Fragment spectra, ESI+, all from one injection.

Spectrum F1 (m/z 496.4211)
strong (>30%): 89.060 133.086 283.175 [C12H27O7+]
medium (5-30%): 177.112
weak (<5%): 195.123 239.149
C26H58NO7+; most likely C26H54O7 as [M+NH4]+. No structure assigned. Class: Organooxygen compounds. (p = 0.92). RT 465 s.
Candidates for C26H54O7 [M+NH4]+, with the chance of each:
3,6,9,12,15,18-Hexaoxadotriacontan-1-ol, CCCCCCCCCCCCCCOCCOCCOCCOCCOCCOCCO: 30%
CCCCCCCCCCCCC(C)OCCOCCOCCOCCOCCOCCO (in silico): 7%
none of these: 63%

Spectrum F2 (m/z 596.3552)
strong (>30%): 87.044 [C4H7O2+] 184.074 [C5H15NO4P+] 455.336 [C26H47O6+]
medium (5-30%): 71.086 [C5H11+] 85.101 [C6H13+] 95.086 [C7H11+] 115.039 [C5H7O3+] 115.148 [C8H19+] 119.071 [C5H11O3+] 124.999 [C2H6O4P+] 189.075 [C8H13O5+] 207.795 210.202 341.307 [C21H41O3+] 519.381
Ion formula C28H55NO10P+; adduct and structure open. Class: Glycerophospholipids. (p = 1.00). RT 419 s.

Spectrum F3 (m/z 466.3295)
strong (>30%): 294.316 [C20H40N+] 312.326 [C20H42NO+]
medium (5-30%): 84.081 [C5H10N+] 155.010 [C3H8O5P+] 295.318 392.293 [C20H43NO4P+ (loss of C3H6O2)] 448.319 [C23H47NO5P+ (loss of H2O)] 466.330 [precursor]
weak (<5%): 83.086 313.330
C23H49NO6P+; most likely C23H48NO6P as [M+H]+. No structure assigned. Class: Glycerophospholipids. (p = 0.96). RT 418 s.

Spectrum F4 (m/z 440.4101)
strong (>30%): 283.263 [C18H35O2+] 340.321 [C21H42NO2+] 440.410 [precursor]
medium (5-30%): 62.060 [C2H8NO+] 85.065 [C5H9O+] 102.092 [C5H12NO+] 300.290 [C18H38NO2+] 341.325
weak (<5%): 57.070 [C4H9+] 69.984 113.914 114.132 120.062 284.267 347.806
C27H54NO3+; most likely C27H53NO3 as [M+H]+. No structure assigned. Class: Fatty Acyls. (p = 0.96). RT 423 s.
Candidates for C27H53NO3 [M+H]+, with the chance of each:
CCCCCCCCCCCCCCCC(=O)OCCN1C(C)(C)CC(O)CC1(C)C (in silico): 20%
none of these: 80%

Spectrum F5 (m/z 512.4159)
strong (>30%): 89.060 [C4H9O2+] 133.086 [C6H13O3+]
medium (5-30%): 177.112 [C8H17O4+] 327.201 [C14H31O8+]
weak (<5%): 87.044 283.176
C26H58NO8+; most likely C26H54O8 as [M+NH4]+. No structure assigned. Class: Organooxygen compounds. (p = 0.96). RT 418 s.
Candidates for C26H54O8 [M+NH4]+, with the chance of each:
Dodecylheptaglycol, CCCCCCCCCCCCOCCOCCOCCOCCOCCOCCOCCO: 30%
CCCCCCCCCCC(C)OCCOCCOCCOCCOCCOCCOCCO (in silico): 5%
none of these: 65%

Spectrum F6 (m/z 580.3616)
strong (>30%): 71.050 [C4H7O+] 99.044 [C5H7O2+] 439.342 [C26H47O5+]
medium (5-30%): 57.070 [C4H9+] 71.086 [C5H11+] 81.070 [C6H9+] 83.086 [C6H11+] 85.101 [C6H13+] 95.086 [C7H11+] 97.101 [C7H13+] 109.101 [C8H13+] 111.117 [C8H15+] 440.347
weak (<5%): 123.050 124.075 130.864 141.820 155.011
Ion formula C28H55NO9P+; adduct and structure open. Class: Glycerophospholipids. (p = 1.00). RT 434 s.

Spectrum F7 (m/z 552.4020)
strong (>30%): 104.107 [C5H14NO+] 184.074 [C5H15NO4P+]
medium (5-30%): 86.097 [C5H12N+] 125.000 [C2H6O4P+] 367.318 445.429
Level 3: LPC 20:0 | C28H58NO7P | [M+H]+. Branching and the place of the chain on the backbone are not determined. RT 451 s.

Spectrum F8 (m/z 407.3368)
strong (>30%): 89.060 133.086
medium (5-30%): 169.027 177.112 195.123 [C8H19O5+] 239.148 [C10H23O6+]
weak (<5%): 57.070 [C4H9+] 112.005 182.811 298.012
C22H46O6, [M+H]+: Laureth-5 or an isomer (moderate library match). CCCCCCCCCCCCOCCOCCOCCOCCOCCO Branching and double-bond position are not determined by this spectrum. RT 420 s.

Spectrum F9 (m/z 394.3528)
strong (>30%): 89.060 133.086 195.123 [C8H19O5+]
medium (5-30%): 177.112
weak (<5%): 71.086 107.071 [C4H11O3+] 221.972
C21H48NO5+; most likely C21H44O5 as [M+NH4]+. No structure assigned. (p = 0.98). RT 445 s.
Candidates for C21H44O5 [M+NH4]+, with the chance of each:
2-[2-[2-(2-tridecoxyethoxy)ethoxy]ethoxy]ethanol, CCCCCCCCCCCCCOCCOCCOCCOCCO: 13%
2-[2-[2-(2-tridecan-7-yloxyethoxy)ethoxy]ethoxy]ethanol, CCCCCCC(CCCCCC)OCCOCCOCCOCCO: 6%
CCCCCCCCCCCC(C)OCCOCCOCCOCCO (in silico): 4%
none of these: 77%

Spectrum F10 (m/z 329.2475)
strong (>30%): 329.247 [precursor]
medium (5-30%): 67.055 [C5H7+] 81.070 [C6H9+] 93.070 [C7H9+] 95.086 [C7H11+] 107.086 [C8H11+] 109.101 [C8H13+] 119.086 [C9H11+] 121.101 [C9H13+] 131.086 [C10H11+] 133.101 [C10H13+] 135.117 [C10H15+] 145.101 [C11H13+] 147.117 [C11H15+] 159.117 [C12H15+] 161.132 [C12H17+] 173.132 [C13H17+] 175.148 [C13H19+]
Ion formula C22H33O2+; adduct and structure open. Class: Fatty Acyls. (p = 1.00). RT 462 s.

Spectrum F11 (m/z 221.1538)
strong (>30%): 161.133 [C12H17+ (loss of C2H4O2)] 221.154 [precursor]
medium (5-30%): 81.070 [C6H9+] 93.070 [C7H9+] 107.085 [C8H11+] 119.086 [C9H11+] 121.101 [C9H13+] 138.959 156.970 175.148 [C13H19+ (loss of CH2O2)] 185.133 [C14H17+ (loss of 2 H2O)] 203.143 [C14H19O+ (loss of H2O)]
weak (<5%): 79.055 [C6H7+] 91.054 [C7H7+] 95.085 [C7H11+] 105.070 [C8H9+] 121.065 [C8H9O+] 147.117 [C11H15+ (loss of C3H6O2)]
Ion formula C14H21O2+; adduct and structure open. (p = 1.00). RT 467 s.

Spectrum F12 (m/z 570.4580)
strong (>30%): 89.060 [C4H9O2+] 133.086 [C6H13O3+]
medium (5-30%): 177.112 [C8H17O4+] 371.228 [C16H35O9+]
weak (<5%): 87.044
C29H64NO9+; most likely C29H60O9 as [M+NH4]+. No structure assigned. Class: Organooxygen compounds. (p = 0.96). RT 441 s.
Candidates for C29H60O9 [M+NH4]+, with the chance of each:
CCCCCCCCCCCC(C)OCCOCCOCCOCCOCCOCCOCCOCCO: 26%
CCCCCCCCCCCCCOCCOCCOCCOCCOCCOCCOCCOCCO: 14%
CCCCCCCCCCC(CC)OCCOCCOCCOCCOCCOCCOCCOCCO (in silico): 4%
CCCCCCC(CCCCCC)OCCOCCOCCOCCOCCOCCOCCOCCO (in silico): 3%
none of these: 53%

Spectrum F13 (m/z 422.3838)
strong (>30%): 89.060 133.086 195.123 [C8H19O5+]
medium (5-30%): 151.097 [C6H15O4+] 177.113 239.150
weak (<5%): 90.063 107.070 134.089
C23H52NO5+; most likely C23H48O5 as [M+NH4]+. No structure assigned. (p = 0.93). RT 445 s.
Candidates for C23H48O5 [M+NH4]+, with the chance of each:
2-[2-[2-(2-pentadecoxyethoxy)ethoxy]ethoxy]ethanol, CCCCCCCCCCCCCCCOCCOCCOCCOCCO: 48%
none of these: 52%

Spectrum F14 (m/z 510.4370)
strong (>30%): 89.060 133.086 283.176 [C12H27O7+]
medium (5-30%): 57.070 [C4H9+] 177.112 369.336
weak (<5%): 51.998 307.076
C27H60NO7+; most likely C27H56O7 as [M+NH4]+. No structure assigned. (p = 0.95). RT 442 s.
Candidates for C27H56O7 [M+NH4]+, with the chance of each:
CCCCCCCCCCCCCCCOCCOCCOCCOCCOCCOCCO: 36%
CCCCCCCCCCCCCC(C)OCCOCCOCCOCCOCCOCCO (in silico): 7%
none of these: 57%

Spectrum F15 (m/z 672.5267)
strong (>30%): 89.060 [C4H9O2+] 133.086 [C6H13O3+]
medium (5-30%): 87.044 [C4H7O2+] 177.112 [C8H17O4+] 459.281 [C20H43O11+]
C34H74NO11+; most likely C34H70O11 as [M+NH4]+. No structure assigned. (p = 0.92). RT 459 s.
Candidates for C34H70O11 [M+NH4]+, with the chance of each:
CCCCCCCCCCCCCCOCCOCCOCCOCCOCCOCCOCCOCCOCCOCCO: 28%
CCCCCCCCCCCCC(C)OCCOCCOCCOCCOCCOCCOCCOCCOCCOCCO (in silico): 5%
none of these: 67%

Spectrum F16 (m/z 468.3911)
strong (>30%): 89.060 133.086 283.175 [C12H27O7+]
medium (5-30%): 177.112 295.319
weak (<5%): 195.123 [C8H19O5+] 239.149 313.329
C24H54NO7+; most likely C24H50O7 as [M+NH4]+. No structure assigned. Class: Organooxygen compounds. (p = 0.90). RT 420 s.
Candidates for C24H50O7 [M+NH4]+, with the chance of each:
Hexaethylene glycol monododecyl ether, CCCCCCCCCCCCOCCOCCOCCOCCOCCOCCO: 15%
CCCCCCCCCCC(C)OCCOCCOCCOCCOCCOCCO (in silico): 5%
CCCCCCCC(CCCC)OCCOCCOCCOCCOCCOCCO: 4%
none of these: 76%

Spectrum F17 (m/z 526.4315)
strong (>30%): 89.060 133.086
medium (5-30%): 88.039 106.050 177.112 327.202 [C14H31O8+] 341.306
weak (<5%): 57.070 155.011
C27H60NO8+; most likely C27H56O8 as [M+NH4]+. No structure assigned. Class: Organooxygen compounds. (p = 0.97). RT 442 s.
Candidates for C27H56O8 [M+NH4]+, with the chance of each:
CCCCCCCCCCCCCOCCOCCOCCOCCOCCOCCOCCO: 19%
CCCCCCCCCCCC(C)OCCOCCOCCOCCOCCOCCOCCO (in silico): 10%
none of these: 71%

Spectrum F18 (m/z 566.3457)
strong (>30%): 85.029 [C4H5O2+] 425.326 [C25H45O5+]
medium (5-30%): 57.071 [C4H9+] 71.086 [C5H11+] 81.070 [C6H9+] 85.102 [C6H13+] 87.122 95.086 [C7H11+] 155.193 159.066 [C7H11O4+] 417.397 423.930 426.330
Ion formula C27H53NO9P+; adduct and structure open. Class: Glycerophospholipids. (p = 0.97). RT 422 s.

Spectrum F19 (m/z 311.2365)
strong (>30%): 293.226 [C22H29+ (loss of H2O)] 311.236 [precursor]
medium (5-30%): 57.071 [C4H9+] 69.070 [C5H9+] 83.086 [C6H11+] 109.102 [C8H13+] 185.133 [C14H17+] 209.131 226.896
weak (<5%): 57.985 117.925
Ion formula C22H31O+; adduct and structure open. (p = 0.91). RT 466 s.

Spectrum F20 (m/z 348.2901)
strong (>30%): 62.061 [C2H8NO+] 348.290 [precursor]
medium (5-30%): 67.055 [C5H7+] 81.070 [C6H9+] 107.086 [C8H11+] 119.086 [C9H11+] 121.101 [C9H13+] 133.101 [C10H13+] 185.132 [C14H17+] 203.180 [C15H23+] 245.227 [C18H29+] 269.226 [C20H29+ (loss of C2H9NO2)] 287.237 [C20H31O+ (loss of C2H7NO)]
weak (<5%): 93.070 [C7H9+] 95.086 [C7H11+] 105.070 109.102 [C8H13+] 138.903
N-acylethanolamine; NAE 20:4; C22H37NO2; [M+H]+. Double-bond position and branching are not determined. RT 419 s.

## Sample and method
Source: Mus musculus
MS platform: Q Exactive
Preparation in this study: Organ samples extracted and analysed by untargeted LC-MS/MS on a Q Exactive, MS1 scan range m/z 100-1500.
Sex: female
Project: ABX 3D Mouse Plates 22-28
Tags: 3DMouse
Accession: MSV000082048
